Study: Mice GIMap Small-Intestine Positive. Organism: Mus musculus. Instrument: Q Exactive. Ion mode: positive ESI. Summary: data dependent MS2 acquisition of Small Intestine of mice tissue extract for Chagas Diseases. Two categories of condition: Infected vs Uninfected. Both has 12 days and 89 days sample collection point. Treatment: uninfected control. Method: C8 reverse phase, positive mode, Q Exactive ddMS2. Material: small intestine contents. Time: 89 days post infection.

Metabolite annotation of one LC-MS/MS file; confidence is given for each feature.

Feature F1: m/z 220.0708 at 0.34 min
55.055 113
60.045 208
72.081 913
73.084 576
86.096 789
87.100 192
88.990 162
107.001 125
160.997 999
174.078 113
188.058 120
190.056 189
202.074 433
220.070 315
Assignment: Composition C6H16NNaO4P+; not identified further. This ion alone may not settle the call. Estimated probability 0.97.
Fragment ions: m/z 55.055 C4H7+ (loss of C2H9NNaO4P); m/z 60.045 C2H6NO+ (loss of C4H10NaO3P); m/z 72.081 C4H10N+ (loss of C2H6NaO4P); m/z 86.096 C5H12N+ (loss of CH4NaO4P); m/z 160.997 C3H7NaO4P+ (loss of C3H9N); m/z 220.070 C6H16NNaO4P+ (precursor)

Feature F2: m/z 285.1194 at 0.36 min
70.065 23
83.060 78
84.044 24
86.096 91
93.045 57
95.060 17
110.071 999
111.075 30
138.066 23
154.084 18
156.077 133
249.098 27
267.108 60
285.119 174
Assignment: C11H17N4O5+; most likely C11H16N4O5 as [M+H]+. No structure assigned. Estimated probability 0.98.
Fragment ions: m/z 83.060 C4H7N2+; m/z 86.096 C5H12N+ (loss of C6H5N3O5); m/z 93.045 C5H5N2+ (loss of C6H12N2O5); m/z 110.071 C5H8N3+ (loss of C6H9NO5); m/z 156.077 C6H10N3O2+ (loss of C5H7NO3); m/z 267.108 C11H15N4O4+ (loss of H2O); m/z 285.119 C11H17N4O5+ (precursor)
Possible structures for C11H16N4O5 [M+H]+ (probability): Glutamylhistidine, NC(CCC(=O)O)C(=O)NC(Cc1c[nH]cn1)C(=O)O, p=23%; something else, p=77%

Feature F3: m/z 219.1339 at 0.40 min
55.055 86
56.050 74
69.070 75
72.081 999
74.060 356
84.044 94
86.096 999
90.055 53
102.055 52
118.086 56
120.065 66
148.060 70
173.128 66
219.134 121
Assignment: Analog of gamma-Glutamyl-2-aminobutyric acid (CCC(NC(=O)CCC(N)C(=O)O)C(=O)O); mass difference -13.9793, +H2 -O. Formula C9H18N2O4, [M+H]+. Treat the relationship as a lead only.
Fragment ions: m/z 56.050 C3H6N+ (loss of C6H13NO4); m/z 69.070 C5H9+ (loss of C4H10N2O4); m/z 72.081 C4H10N+ (loss of C5H9NO4); m/z 74.060 C3H8NO+ (loss of C6H11NO3); m/z 84.044 C4H6NO+ (loss of C5H13NO3); m/z 86.096 C5H12N+ (loss of C4H7NO4); m/z 102.055 C4H8NO2+ (loss of C5H11NO2); m/z 118.086 C5H12NO2+ (loss of C4H7NO2); m/z 120.065 C4H10NO3+ (loss of C5H9NO); m/z 173.128 C8H17N2O2+ (loss of CH2O2); m/z 219.134 C9H19N2O4+ (precursor)

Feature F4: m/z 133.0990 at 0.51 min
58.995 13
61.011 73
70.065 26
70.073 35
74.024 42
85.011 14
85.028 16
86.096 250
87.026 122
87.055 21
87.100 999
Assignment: No annotation.

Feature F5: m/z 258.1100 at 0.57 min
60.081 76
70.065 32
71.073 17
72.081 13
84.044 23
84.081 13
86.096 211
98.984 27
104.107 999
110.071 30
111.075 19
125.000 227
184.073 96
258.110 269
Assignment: No confident match or formula.
